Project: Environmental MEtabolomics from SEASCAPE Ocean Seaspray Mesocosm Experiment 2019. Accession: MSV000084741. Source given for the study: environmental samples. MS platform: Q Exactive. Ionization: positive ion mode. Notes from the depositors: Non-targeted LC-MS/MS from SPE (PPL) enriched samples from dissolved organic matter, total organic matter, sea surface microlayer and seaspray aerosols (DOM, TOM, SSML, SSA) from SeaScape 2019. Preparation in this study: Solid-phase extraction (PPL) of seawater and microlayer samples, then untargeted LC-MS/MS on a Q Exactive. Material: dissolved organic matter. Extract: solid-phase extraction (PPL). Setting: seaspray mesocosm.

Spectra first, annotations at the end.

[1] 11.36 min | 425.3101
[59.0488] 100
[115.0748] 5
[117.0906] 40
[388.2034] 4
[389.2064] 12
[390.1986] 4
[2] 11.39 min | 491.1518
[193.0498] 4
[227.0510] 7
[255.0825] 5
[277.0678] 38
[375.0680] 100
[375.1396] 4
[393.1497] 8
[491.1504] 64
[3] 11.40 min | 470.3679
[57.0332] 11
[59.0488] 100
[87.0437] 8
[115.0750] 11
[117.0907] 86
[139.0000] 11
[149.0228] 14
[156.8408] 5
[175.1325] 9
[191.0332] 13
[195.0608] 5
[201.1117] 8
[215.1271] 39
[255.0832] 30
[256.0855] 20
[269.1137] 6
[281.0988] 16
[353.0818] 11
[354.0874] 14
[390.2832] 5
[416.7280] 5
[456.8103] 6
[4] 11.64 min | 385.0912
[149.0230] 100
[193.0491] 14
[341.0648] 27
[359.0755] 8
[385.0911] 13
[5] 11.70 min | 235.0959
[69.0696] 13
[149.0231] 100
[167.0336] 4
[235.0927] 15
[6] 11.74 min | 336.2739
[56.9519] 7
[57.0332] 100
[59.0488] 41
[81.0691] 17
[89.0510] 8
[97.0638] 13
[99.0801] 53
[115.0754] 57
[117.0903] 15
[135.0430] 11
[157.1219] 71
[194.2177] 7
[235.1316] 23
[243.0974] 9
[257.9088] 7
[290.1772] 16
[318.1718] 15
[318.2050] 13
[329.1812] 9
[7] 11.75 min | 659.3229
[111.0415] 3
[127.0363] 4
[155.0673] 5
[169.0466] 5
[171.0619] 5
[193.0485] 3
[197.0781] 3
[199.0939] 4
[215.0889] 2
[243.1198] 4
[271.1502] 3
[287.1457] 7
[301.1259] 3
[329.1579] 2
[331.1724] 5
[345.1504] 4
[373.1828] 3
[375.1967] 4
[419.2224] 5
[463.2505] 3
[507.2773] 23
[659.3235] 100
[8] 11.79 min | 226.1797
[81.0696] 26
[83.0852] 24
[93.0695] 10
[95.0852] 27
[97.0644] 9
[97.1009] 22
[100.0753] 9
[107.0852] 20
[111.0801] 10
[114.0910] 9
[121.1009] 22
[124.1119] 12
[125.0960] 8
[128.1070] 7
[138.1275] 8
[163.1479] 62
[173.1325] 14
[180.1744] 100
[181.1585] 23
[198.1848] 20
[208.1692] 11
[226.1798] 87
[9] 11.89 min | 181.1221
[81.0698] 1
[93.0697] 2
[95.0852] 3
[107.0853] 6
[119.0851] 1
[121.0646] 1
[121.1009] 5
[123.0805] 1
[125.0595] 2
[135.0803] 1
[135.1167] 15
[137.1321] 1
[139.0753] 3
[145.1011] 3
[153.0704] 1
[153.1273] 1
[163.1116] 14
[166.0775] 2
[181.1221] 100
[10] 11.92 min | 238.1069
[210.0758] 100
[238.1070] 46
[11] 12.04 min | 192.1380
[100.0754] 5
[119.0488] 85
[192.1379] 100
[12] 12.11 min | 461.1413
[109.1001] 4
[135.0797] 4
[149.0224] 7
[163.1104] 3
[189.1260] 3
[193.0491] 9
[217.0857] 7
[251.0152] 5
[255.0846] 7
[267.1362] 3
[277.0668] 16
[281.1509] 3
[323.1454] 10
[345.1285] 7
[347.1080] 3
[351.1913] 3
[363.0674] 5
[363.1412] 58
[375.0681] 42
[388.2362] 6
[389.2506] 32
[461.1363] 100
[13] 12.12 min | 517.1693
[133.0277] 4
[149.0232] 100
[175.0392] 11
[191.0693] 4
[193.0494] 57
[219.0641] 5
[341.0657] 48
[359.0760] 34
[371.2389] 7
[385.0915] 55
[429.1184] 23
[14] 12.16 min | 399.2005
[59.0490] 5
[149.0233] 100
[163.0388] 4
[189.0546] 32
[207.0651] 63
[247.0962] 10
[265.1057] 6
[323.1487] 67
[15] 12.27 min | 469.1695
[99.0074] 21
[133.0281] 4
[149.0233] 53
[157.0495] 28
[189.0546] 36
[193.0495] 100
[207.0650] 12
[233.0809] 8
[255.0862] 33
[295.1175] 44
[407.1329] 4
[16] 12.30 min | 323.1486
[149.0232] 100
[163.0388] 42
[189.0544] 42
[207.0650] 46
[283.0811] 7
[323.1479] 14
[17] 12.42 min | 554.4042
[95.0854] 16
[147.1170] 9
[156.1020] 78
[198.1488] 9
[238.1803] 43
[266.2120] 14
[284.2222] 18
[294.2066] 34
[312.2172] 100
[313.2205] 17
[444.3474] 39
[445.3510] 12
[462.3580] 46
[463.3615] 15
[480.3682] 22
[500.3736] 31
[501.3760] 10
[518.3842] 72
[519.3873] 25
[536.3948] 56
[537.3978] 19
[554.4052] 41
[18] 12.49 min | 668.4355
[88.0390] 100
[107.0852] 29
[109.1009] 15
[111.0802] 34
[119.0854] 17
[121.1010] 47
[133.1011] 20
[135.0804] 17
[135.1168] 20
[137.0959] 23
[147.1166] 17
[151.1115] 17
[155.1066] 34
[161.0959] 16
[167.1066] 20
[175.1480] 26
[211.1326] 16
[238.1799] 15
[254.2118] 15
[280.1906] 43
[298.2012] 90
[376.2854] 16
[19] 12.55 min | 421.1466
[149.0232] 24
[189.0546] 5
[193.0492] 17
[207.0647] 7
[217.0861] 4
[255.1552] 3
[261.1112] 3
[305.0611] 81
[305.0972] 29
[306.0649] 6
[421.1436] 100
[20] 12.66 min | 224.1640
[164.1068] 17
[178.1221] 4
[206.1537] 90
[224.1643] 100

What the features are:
1 (425.3101): [M+H]+ of C21H44O8. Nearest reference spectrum PPG (7), CC(O)COC(C)COC(C)COC(C)COC(C)COC(C)COC(C)CO; the fit is partial, so an isomer is as likely. Class: Organooxygen compounds.
Assigned peaks: m/z 59.0488 C3H7O+; m/z 115.0748 C6H11O2+; m/z 117.0906 C6H13O2+
2 (491.1518): C22H28NaO11+; most likely C22H28O11 as [M+Na]+. No structure assigned. (p = 0.95).
Assigned peaks: m/z 193.0498 C10H9O4+; m/z 255.0825 C10H16NaO6+; m/z 277.0678 C12H14NaO6+; m/z 375.0680 C16H16NaO9+; m/z 375.1396 C18H24NaO7+; m/z 491.1504 C22H28NaO11+ precursor
3 (470.3679): C23H52NO8+; most likely C23H48O8 as [M+NH4]+. No structure assigned. Class: Organooxygen compounds. (p = 0.90).
Assigned peaks: m/z 57.0332 C3H5O+; m/z 59.0488 C3H7O+; m/z 87.0437 C4H7O2+; m/z 115.0750 C6H11O2+; m/z 117.0907 C6H13O2+; m/z 175.1325 C9H19O3+; m/z 201.1117 C10H17O4+; m/z 215.1271 C11H19O4+; m/z 390.2832 C20H40NO6+ (C3H12O2 lost)
Candidates for C23H48O8 [M+NH4]+, with the chance of each: CCOC(C)COC(C)COC(C)COC(C)COC(C)COC(C)COC(C)CO, p=24%; CCOCC(C)OCC(C)OCC(C)OCC(C)OCC(C)OCC(C)OCC(C)O, p=15%; not listed, p=61%
4 (385.0912): The ion is C20H17O8+.
Assigned peaks: m/z 149.0230 C8H5O3+; m/z 193.0491 C10H9O4+; m/z 341.0648 C18H13O7+ (C2H4O lost); m/z 359.0755 C18H15O8+ (C2H2 lost); m/z 385.0911 C20H17O8+ precursor
5 (235.0959): The ion is C13H15O4+. (p = 0.99).
Assigned peaks: m/z 69.0696 C5H9+; m/z 149.0231 C8H5O3+ (C5H10O lost); m/z 167.0336 C8H7O4+ (C5H8 lost)
6 (336.2739): C17H38NO5+; most likely C17H34O5 as [M+NH4]+. No structure assigned. Class: Organooxygen compounds. (p = 0.93).
Assigned peaks: m/z 57.0332 C3H5O+; m/z 59.0488 C3H7O+; m/z 81.0691 C6H9+; m/z 97.0638 C6H9O+; m/z 99.0801 C6H11O+; m/z 115.0754 C6H11O2+; m/z 117.0903 C6H13O2+; m/z 157.1219 C9H17O2+
7 (659.3229): Not annotated.
8 (226.1797): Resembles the [M+H-H2O]+ spectrum of Brassylic acid (O=C(O)CCCCCCCCCCCC(=O)O, m/z 227.1642); the precursor differs by +HN -O. Ion formula C13H24NO2+. Treat the relationship as a lead only.
Assigned peaks: m/z 81.0696 C6H9+; m/z 83.0852 C6H11+; m/z 93.0695 C7H9+; m/z 95.0852 C7H11+; m/z 97.0644 C6H9O+; m/z 97.1009 C7H13+; m/z 100.0753 C5H10NO+; m/z 107.0852 C8H11+; m/z 111.0801 C7H11O+; m/z 114.0910 C6H12NO+; m/z 121.1009 C9H13+; m/z 124.1119 C8H14N+; m/z 125.0960 C8H13O+; m/z 128.1070 C7H14NO+ (C6H10O lost); m/z 138.1275 C9H16N+ (C4H8O2 lost); m/z 163.1479 C12H19+ (CH5NO2 lost); m/z 173.1325 C13H17+ (2 H2O + NH3 lost); m/z 180.1744 C12H22N+ (CH2O2 lost); m/z 181.1585 C12H21O+ (CH3NO lost); m/z 208.1692 C13H22NO+ (H2O lost); m/z 226.1798 C13H24NO2+ precursor
9 (181.1221): [M+H]+, C11H16O2, CC1(C)CCCC2(C)OC(=O)C=C12, Dihydroactinidiolide [level 2]. (Organoheterocyclic compounds > Benzofurans).
Assigned peaks: m/z 81.0698 C6H9+; m/z 93.0697 C7H9+ (C4H8O2 lost); m/z 95.0852 C7H11+ (C4H6O2 lost); m/z 107.0853 C8H11+ (C3H6O2 lost); m/z 119.0851 C9H11+ (C2H6O2 lost); m/z 121.1009 C9H13+ (C2H4O2 lost); m/z 123.0805 C8H11O+ (C3H6O lost); m/z 125.0595 C7H9O2+ (C4H8 lost); m/z 135.1167 C10H15+ (CH2O2 lost); m/z 137.1321 C10H17+ (CO2 lost); m/z 139.0753 C8H11O2+ (C3H6 lost); m/z 145.1011 C11H13+ (2 H2O lost); m/z 153.1273 C10H17O+ (CO lost); m/z 163.1116 C11H15O+ (H2O lost); m/z 181.1221 C11H17O2+ precursor
10 (238.1069): The ion is C12H16NO4+.
Assigned peaks: m/z 210.0758 C10H12NO4+ (C2H4 lost); m/z 238.1070 C12H16NO4+ precursor
Candidates for C12H15NO4 [M+H]+, with the chance of each: 5-O-ethyl 3-O-methyl 2,6-dimethylpyridine-3,5-dicarboxylate, CCOC(=O)c1cc(C(=O)OC)c(C)nc1C, p=21%; not listed, p=79%
11 (192.1380): The ion is C12H18NO+. Class: Benzene and substituted derivatives.
Assigned peaks: m/z 100.0754 C5H10NO+ (C7H8 lost); m/z 119.0488 C8H7O+ (C4H11N lost); m/z 192.1379 C12H18NO+ precursor
12 (461.1413): No annotation.
13 (517.1693): C26H29O11+; most likely C26H28O11 as [M+H]+. No structure assigned. Class: Carboxylic acids and derivatives. (p = 0.90).
Assigned peaks: m/z 133.0277 C8H5O2+; m/z 149.0232 C8H5O3+; m/z 175.0392 C10H7O3+; m/z 191.0693 C11H11O3+; m/z 193.0494 C10H9O4+; m/z 219.0641 C12H11O4+; m/z 341.0657 C18H13O7+; m/z 359.0760 C18H15O8+; m/z 385.0915 C20H17O8+; m/z 429.1184 C22H21O9+ (C4H8O2 lost)
Candidates for C26H28O11 [M+H]+, with the chance of each: O=C1OCCOCCOCCOC(=O)c2ccc(cc2)C(=O)OCCOCCOC(=O)c2ccc1cc2 (in silico), p=9%; O=C1OCCOCCOCCOCCOC(=O)c2ccc(cc2)C(=O)OCCOC(=O)c2ccc1cc2 (in silico), p=3%; not listed, p=88%
14 (399.2005): C20H31O8+; most likely C20H30O8 as [M+H]+. No structure assigned. Class: Benzene and substituted derivatives. (p = 0.93).
Assigned peaks: m/z 59.0490 C3H7O+; m/z 149.0233 C8H5O3+; m/z 163.0388 C9H7O3+; m/z 189.0546 C11H9O3+; m/z 207.0651 C11H11O4+; m/z 265.1057 C14H17O5+; m/z 323.1487 C17H23O6+ (C3H8O2 lost)
Candidates for C20H30O8 [M+H]+, with the chance of each: bis[2-(2-hydroxypropoxy)propyl] benzene-1,4-dicarboxylate, CC(O)COC(C)COC(=O)c1ccc(C(=O)OCC(C)OCC(C)O)cc1, p=21%; CC(O)COCC(C)OC(=O)c1ccc(C(=O)OC(C)COCC(C)O)cc1, p=8%; bis[3-(3-hydroxypropoxy)propyl] benzene-1,4-dicarboxylate, O=C(OCCCOCCCO)c1ccc(C(=O)OCCCOCCCO)cc1, p=6%; bis[3-(3-hydroxypropoxy)propyl] benzene-1,3-dicarboxylate, O=C(OCCCOCCCO)c1cccc(C(=O)OCCCOCCCO)c1, p=5%; not listed, p=60%
15 (469.1695): C22H29O11+; most likely C22H28O11 as [M+H]+. No structure assigned. (p = 0.85).
Assigned peaks: m/z 99.0074 C4H3O3+; m/z 133.0281 C8H5O2+; m/z 149.0233 C8H5O3+; m/z 157.0495 C7H9O4+; m/z 189.0546 C11H9O3+; m/z 193.0495 C10H9O4+; m/z 207.0650 C11H11O4+; m/z 233.0809 C13H13O4+; m/z 255.0862 C12H15O6+; m/z 295.1175 C15H19O6+; m/z 407.1329 C20H23O9+ (C2H6O2 lost)
16 (323.1486): The ion is C17H23O6+. Class: Benzene and substituted derivatives.
Assigned peaks: m/z 149.0232 C8H5O3+; m/z 163.0388 C9H7O3+; m/z 189.0544 C11H9O3+; m/z 207.0650 C11H11O4+; m/z 323.1479 C17H23O6+ precursor
17 (554.4042): The ion is C31H56NO7+. (p = 0.91).
Assigned peaks: m/z 95.0854 C7H11+; m/z 147.1170 C11H15+; m/z 156.1020 C8H14NO2+; m/z 198.1488 C11H20NO2+; m/z 238.1803 C14H24NO2+; m/z 284.2222 C16H30NO3+; m/z 294.2066 C17H28NO3+; m/z 312.2172 C17H30NO4+; m/z 444.3474 C28H46NO3+; m/z 462.3580 C28H48NO4+ (C3H8O3 lost); m/z 480.3682 C28H50NO5+ (C3H6O2 lost); m/z 500.3736 C31H50NO4+ (3 H2O lost); m/z 518.3842 C31H52NO5+ (2 H2O lost); m/z 536.3948 C31H54NO6+ (H2O lost); m/z 554.4052 C31H56NO7+ precursor
18 (668.4355): Ion formula probably C36H62NO10+.
Assigned peaks: m/z 88.0390 C3H6NO2+; m/z 107.0852 C8H11+; m/z 109.1009 C8H13+; m/z 111.0802 C7H11O+; m/z 119.0854 C9H11+; m/z 121.1010 C9H13+; m/z 133.1011 C10H13+; m/z 135.0804 C9H11O+; m/z 135.1168 C10H15+; m/z 137.0959 C9H13O+; m/z 147.1166 C11H15+; m/z 151.1115 C10H15O+; m/z 155.1066 C9H15O2+; m/z 161.0959 C11H13O+; m/z 167.1066 C10H15O2+; m/z 175.1480 C13H19+; m/z 211.1326 C12H19O3+; m/z 238.1799 C14H24NO2+; m/z 254.2118 C15H28NO2+; m/z 280.1906 C16H26NO3+; m/z 298.2012 C16H28NO4+
19 (421.1466): Not annotated.
20 (224.1640): C13H22NO2+; most likely C13H21NO2 as [M+H]+. No structure assigned. (p = 0.85).
Assigned peaks: m/z 164.1068 C10H14NO+ (C3H8O lost); m/z 178.1221 C11H16NO+ (C2H6O lost); m/z 206.1537 C13H20NO+ (H2O lost); m/z 224.1643 C13H22NO2+ precursor
